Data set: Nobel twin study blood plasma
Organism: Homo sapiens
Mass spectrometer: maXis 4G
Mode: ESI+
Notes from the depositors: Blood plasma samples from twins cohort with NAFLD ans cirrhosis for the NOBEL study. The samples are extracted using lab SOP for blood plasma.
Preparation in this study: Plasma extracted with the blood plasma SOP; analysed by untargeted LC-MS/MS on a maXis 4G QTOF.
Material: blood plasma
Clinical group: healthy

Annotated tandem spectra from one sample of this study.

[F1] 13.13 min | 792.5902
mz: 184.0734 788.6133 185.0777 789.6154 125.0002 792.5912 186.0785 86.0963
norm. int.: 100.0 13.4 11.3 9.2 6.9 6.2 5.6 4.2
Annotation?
Peaks explained: 184.0734 C5H15NO4P+, 125.0002 C2H6O4P+, 86.0963 C5H12N+. Lipid: PC O-38:6 (C46H82NO7P, [M+H]+).

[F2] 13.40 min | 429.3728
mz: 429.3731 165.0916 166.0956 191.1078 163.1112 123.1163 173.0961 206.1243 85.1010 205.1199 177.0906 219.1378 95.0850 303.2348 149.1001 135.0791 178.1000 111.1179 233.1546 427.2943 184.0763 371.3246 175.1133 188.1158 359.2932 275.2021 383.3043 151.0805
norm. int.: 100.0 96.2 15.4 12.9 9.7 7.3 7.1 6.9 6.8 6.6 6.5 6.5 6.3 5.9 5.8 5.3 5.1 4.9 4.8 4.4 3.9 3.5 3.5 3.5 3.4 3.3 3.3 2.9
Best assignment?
Fragment formulas: 165.0916 C10H13O2+, 163.1112 C11H15O+. Ion formula C29H49O2+; adduct and structure open.

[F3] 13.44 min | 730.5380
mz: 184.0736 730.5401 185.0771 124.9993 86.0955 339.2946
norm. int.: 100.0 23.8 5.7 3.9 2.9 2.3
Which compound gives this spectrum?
PC 32:2, C40H76NO8P, [M+H]+; phosphatidylcholine by its class-specific fragments. Only the total of carbons and double bonds is known.

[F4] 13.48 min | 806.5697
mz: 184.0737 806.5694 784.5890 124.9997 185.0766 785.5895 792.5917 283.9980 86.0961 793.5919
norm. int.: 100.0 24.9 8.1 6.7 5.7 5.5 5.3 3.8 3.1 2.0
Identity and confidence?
Fragment formulas: 184.0737 C5H15NO4P+, 124.9997 C2H6O4P+. Lipid: PC 38:6 (C46H80NO8P, [M+H]+).

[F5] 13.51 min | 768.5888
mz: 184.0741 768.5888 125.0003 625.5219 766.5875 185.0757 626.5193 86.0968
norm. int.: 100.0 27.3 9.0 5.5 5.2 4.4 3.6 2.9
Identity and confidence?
Main product ions: 184.0741 C5H15NO4P+, 125.0003 C2H6O4P+. Level 3: PC O-36:4 | C44H82NO7P | [M+H]+. Sum composition; the individual chains are not resolved.

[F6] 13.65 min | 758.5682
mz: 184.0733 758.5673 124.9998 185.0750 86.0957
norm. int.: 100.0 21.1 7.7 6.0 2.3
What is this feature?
Fragments: 184.0733 C5H15NO4P+, 124.9998 C2H6O4P+. PC 34:2, C42H80NO8P, [M+H]+; phosphatidylcholine by its class-specific fragments.

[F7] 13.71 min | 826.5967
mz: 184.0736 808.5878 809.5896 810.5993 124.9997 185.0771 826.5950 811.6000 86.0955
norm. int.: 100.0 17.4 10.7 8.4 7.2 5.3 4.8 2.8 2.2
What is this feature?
Assigned ions: 808.5878 C46H83NO8P+, 184.0736 C5H15NO4P+. [M+H]+ of PC 38:4;O, C46H84NO9P.

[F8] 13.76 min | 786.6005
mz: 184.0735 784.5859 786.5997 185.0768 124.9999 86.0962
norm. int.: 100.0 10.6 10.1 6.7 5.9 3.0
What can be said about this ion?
Peaks explained: 184.0735 C5H15NO4P+, 124.9999 C2H6O4P+. [M+H]+ of PC 36:2, C44H84NO8P (rule-based lipid annotation).
